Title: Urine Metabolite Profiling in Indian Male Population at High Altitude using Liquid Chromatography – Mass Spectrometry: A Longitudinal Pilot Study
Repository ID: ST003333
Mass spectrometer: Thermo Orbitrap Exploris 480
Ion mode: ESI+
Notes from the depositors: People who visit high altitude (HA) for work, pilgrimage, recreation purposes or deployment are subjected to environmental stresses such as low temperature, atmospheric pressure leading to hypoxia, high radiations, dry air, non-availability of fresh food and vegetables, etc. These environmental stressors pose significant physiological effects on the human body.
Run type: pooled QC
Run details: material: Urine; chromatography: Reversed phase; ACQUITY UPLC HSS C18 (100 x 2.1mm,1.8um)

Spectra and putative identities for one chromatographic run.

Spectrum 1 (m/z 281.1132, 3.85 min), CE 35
83.0603:5[C4H7N2+] 84.0444:11[C4H6NO+] 101.0709:4[C4H9N2O+] 107.0492:33[C7H7O+] 108.0525:2 129.0659:16[C5H9N2O2+] 130.0499:100[C5H8NO3+] 131.0531:6 147.0764:20[C5H11N2O3+] 152.0707:16[C8H10NO2+]
Interpretation: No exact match. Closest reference: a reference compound, NC(=O)CCC(NC(=O)CCc1ccccc1)C(=O)O ([M+H]+ 279.1339), shifted by +1.9793 (+O -CH2). 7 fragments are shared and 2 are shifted. Likely C13H16N2O5, observed as [M+H]+.

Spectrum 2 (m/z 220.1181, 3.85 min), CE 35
72.0444:10[C3H6NO+] 85.0650:6[C5H9O+] 90.0550:100[C3H8NO2+] 98.0236:8[C4H4NO2+] 103.0754:9[C5H11O2+ from *C(O)C(C)(C)CO] 116.0343:12[C4H6NO3+ from *C(=O)NCCC(=O)O] 124.0756:7[C7H10NO+] 184.0970:23[C9H14NO3+] 202.1075:27[C9H16NO4+] 220.1182:20[C9H18NO5+ (precursor)]
Interpretation: pantothenic acid, C9H17NO5, [M+H]+, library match (level 2). SMILES CC(C)(CO)C(O)C(=O)NCCC(=O)O. (Organic oxygen compounds / Organooxygen compounds)

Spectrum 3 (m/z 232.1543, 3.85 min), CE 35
60.0808:12[C3H10N+] 61.0841:6 85.0284:100[C4H5O2+] 86.0318:52 152.0706:21[C8H10NO2+] 153.0740:28 170.0813:8[C8H12NO3+] 173.0810:10[C8H13O4+] 174.0843:24 198.0762:27
Interpretation: acylcarnitine; CAR 4:0; C11H21NO4; [M+H]+.

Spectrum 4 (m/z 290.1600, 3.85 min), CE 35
60.0807:30[C3H10N+] 85.0284:100[C4H5O2+] 86.0317:5 101.0597:12 111.0440:25[C6H7O2+] 129.0547:51[C6H9O3+] 144.1022:6[C7H14NO2+] 213.0759:45[C10H13O5+] 231.0865:21[C10H15O6+] 290.1601:74[C13H24NO6+ (precursor)]
Interpretation: C13H23NO6, seen as [M+H]+: CAR 6:1;O2. Belongs to acylcarnitine.

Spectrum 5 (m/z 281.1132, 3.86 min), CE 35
84.0443:13[C4H6NO+] 107.0491:29[C7H7O+] 108.0525:25 129.0658:15[C5H9N2O2+] 130.0498:100[C5H8NO3+] 131.0531:51 147.0764:22[C5H11N2O3+] 148.0799:11 152.0706:11[C8H10NO2+] 153.0741:12
Interpretation: Ion C13H17N2O5+, likely [M+H]+ of C13H16N2O5; structure open. Likely class: Carboxylic acids and derivatives.
Candidates for C13H16N2O5 [M+H]+, with the chance of each: NC(=O)CCC(NC(=O)Cc1ccc(O)cc1)C(=O)O (in silico): 21%; 3-hydroxyphenylacetoylglutamine, NC(=O)CCC(NC(=O)Cc1cccc(O)c1)C(=O)O: 8%; none of these: 71%

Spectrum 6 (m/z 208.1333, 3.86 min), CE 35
60.0808:16[C3H10N+] 87.0440:8[C4H7O2+] 89.0597:4 103.0390:9 103.0543:5[C8H7+] 107.0492:8[C7H7O+] 131.0492:33[C9H7O+] 132.0526:3 149.0598:14[C9H9O2+] 208.1333:100[C12H18NO2+ (precursor)]
Interpretation: Composition C12H18NO2+; not identified further.

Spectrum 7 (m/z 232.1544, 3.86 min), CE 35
60.0808:10[C3H10N+] 85.0284:100[C4H5O2+] 86.0317:4 110.0599:3 144.1020:2[C7H14NO2+] 152.0706:39 153.0737:3 173.0809:20[C8H13O4+] 232.1545:30[C11H22NO4+ (precursor)]
Interpretation: [M+H]+ of CAR 4:0, C11H21NO4; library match, given at the level the spectrum supports. (acylcarnitine)

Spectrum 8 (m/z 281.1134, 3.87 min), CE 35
83.0604:5[C4H7N2+] 84.0444:12[C4H6NO+] 101.0709:5[C4H9N2O+] 107.0492:32[C7H7O+] 108.0525:3 129.0659:17[C5H9N2O2+] 130.0499:100[C5H8NO3+] 131.0532:6 147.0765:20[C5H11N2O3+] 152.0707:16[C8H10NO2+]
Interpretation: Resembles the [M+H]+ spectrum of a known compound (NC(=O)CCC(NC(=O)CCc1ccccc1)C(=O)O, m/z 279.1339); the precursor differs by +O -CH2. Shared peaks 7, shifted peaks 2. Likely C13H16N2O5, observed as [M+H]+.
